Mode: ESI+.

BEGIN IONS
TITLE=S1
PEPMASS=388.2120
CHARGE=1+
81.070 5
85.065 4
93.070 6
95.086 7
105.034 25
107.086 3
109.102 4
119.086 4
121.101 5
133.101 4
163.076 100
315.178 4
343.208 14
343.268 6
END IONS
Ion formula C22H30NO5+; adduct and structure open. It comes off at 10.5 min.
Fragment ions: 163.076: C10H11O2+; 133.101: C10H13+; 121.101: C9H13+; 119.086: C9H11+; 109.102: C8H13+; 105.034: C7H5O+; 95.086: C7H11+; 93.070: C7H9+; 81.070: C6H9+

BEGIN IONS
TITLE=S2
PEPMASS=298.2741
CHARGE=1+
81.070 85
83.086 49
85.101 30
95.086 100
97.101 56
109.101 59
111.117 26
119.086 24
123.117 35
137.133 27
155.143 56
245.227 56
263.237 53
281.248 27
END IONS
Ion formula C18H36NO2+; adduct and structure open. Likely class: Fatty Acyls. It comes off at 10.6 min.
Fragment ions: 281.248: C18H33O2+ loss of NH3; 263.237: C18H31O+ loss of H2O + NH3; 245.227: C18H29+ loss of 2 H2O + NH3; 155.143: C10H19O+; 137.133: C10H17+; 123.117: C9H15+; 119.086: C9H11+; 111.117: C8H15+; 109.101: C8H13+; 97.101: C7H13+; 95.086: C7H11+; 85.101: C6H13+; 83.086: C6H11+; 81.070: C6H9+

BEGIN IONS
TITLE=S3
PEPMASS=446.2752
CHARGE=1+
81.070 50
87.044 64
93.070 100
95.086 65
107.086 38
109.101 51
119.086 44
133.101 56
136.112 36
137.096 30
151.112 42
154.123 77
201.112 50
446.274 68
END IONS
Ion formula C22H40NO8+; adduct and structure open. It comes off at 10.6 min.
Fragment ions: 446.274: C22H40NO8+ precursor; 201.112: C10H17O4+; 154.123: C9H16NO+; 151.112: C10H15O+; 137.096: C9H13O+; 133.101: C10H13+; 119.086: C9H11+; 109.101: C8H13+; 107.086: C8H11+; 95.086: C7H11+; 93.070: C7H9+; 87.044: C4H7O2+; 81.070: C6H9+

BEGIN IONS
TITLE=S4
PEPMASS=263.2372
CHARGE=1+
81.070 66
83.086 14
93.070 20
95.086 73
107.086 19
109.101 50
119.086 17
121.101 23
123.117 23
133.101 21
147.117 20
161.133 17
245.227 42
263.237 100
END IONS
Ion formula C18H31O+; adduct and structure open. It comes off at 10.6 min.
Fragment ions: 263.237: C18H31O+ precursor; 245.227: C18H29+ loss of H2O; 161.133: C12H17+; 147.117: C11H15+; 133.101: C10H13+; 123.117: C9H15+; 121.101: C9H13+; 119.086: C9H11+; 109.101: C8H13+; 107.086: C8H11+; 95.086: C7H11+; 93.070: C7H9+; 83.086: C6H11+; 81.070: C6H9+

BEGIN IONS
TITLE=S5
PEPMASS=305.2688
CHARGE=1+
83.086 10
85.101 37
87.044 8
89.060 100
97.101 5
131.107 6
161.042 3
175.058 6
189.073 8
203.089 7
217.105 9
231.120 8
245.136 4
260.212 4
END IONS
C17H37O4+; most likely C17H36O4 as [M+H]+. No structure assigned. Likely class: Organooxygen compounds. It comes off at 10.7 min.
Fragment ions: 131.107: C7H15O2+; 97.101: C7H13+; 87.044: C4H7O2+; 85.101: C6H13+; 83.086: C6H11+
Candidates for C17H36O4 [M+H]+, with the chance of each: CCCCCCCCCCOCCOCCOCC(C)O (in silico) 0.17; CCCCCCCCCCOCCOCCOCCCO (in silico) 0.03; other 0.80

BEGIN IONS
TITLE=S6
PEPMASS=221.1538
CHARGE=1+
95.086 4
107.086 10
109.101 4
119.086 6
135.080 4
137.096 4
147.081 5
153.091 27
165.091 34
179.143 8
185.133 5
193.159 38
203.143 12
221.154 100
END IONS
Ion formula C14H21O2+; adduct and structure open. It comes off at 10.6 min.
Fragment ions: 221.154: C14H21O2+ precursor; 203.143: C14H19O+ loss of H2O; 193.159: C13H21O+ loss of CO; 185.133: C14H17+ loss of 2 H2O; 179.143: C12H19O+ loss of C2H2O; 165.091: C10H13O2+ loss of C4H8; 153.091: C9H13O2+ loss of C5H8; 147.081: C10H11O+ loss of C4H10O; 137.096: C9H13O+ loss of C5H8O; 135.080: C9H11O+ loss of C5H10O; 119.086: C9H11+; 109.101: C8H13+; 107.086: C8H11+; 95.086: C7H11+

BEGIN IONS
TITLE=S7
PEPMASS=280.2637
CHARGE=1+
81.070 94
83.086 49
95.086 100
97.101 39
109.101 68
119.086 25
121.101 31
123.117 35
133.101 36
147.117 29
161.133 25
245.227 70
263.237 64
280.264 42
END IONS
Ion formula C18H34NO+; adduct and structure open. Likely class: Fatty Acyls. It comes off at 10.6 min.
Fragment ions: 280.264: C18H34NO+ precursor; 263.237: C18H31O+ loss of NH3; 245.227: C18H29+ loss of H2O + NH3; 147.117: C11H15+; 133.101: C10H13+; 123.117: C9H15+; 121.101: C9H13+; 119.086: C9H11+; 109.101: C8H13+; 97.101: C7H13+; 95.086: C7H11+; 83.086: C6H11+; 81.070: C6H9+

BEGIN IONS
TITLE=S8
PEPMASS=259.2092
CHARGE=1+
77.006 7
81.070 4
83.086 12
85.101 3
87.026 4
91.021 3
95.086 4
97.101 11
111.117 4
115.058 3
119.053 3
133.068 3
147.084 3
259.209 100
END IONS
C15H31OS+; most likely C15H30OS as [M+H]+. No structure assigned. It comes off at 10.6 min.
Fragment ions: 259.209: C15H31OS+ precursor; 147.084: C7H15OS+; 133.068: C6H13OS+; 119.053: C5H11OS+; 115.058: C6H11S+; 111.117: C8H15+; 97.101: C7H13+; 95.086: C7H11+; 91.021: C3H7OS+; 87.026: C4H7S+; 85.101: C6H13+; 83.086: C6H11+; 81.070: C6H9+; 77.006: C2H5OS+

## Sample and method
Source given for the study: environmental samples
MS platform: Q Exactive
Study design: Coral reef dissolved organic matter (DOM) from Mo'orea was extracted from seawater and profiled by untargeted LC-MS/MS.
Method: Q Exactive LC-MS/MS, PPL extract
Setting: coral reef, Mo'orea
Material: seawater DOM (PPL extract)
Dataset: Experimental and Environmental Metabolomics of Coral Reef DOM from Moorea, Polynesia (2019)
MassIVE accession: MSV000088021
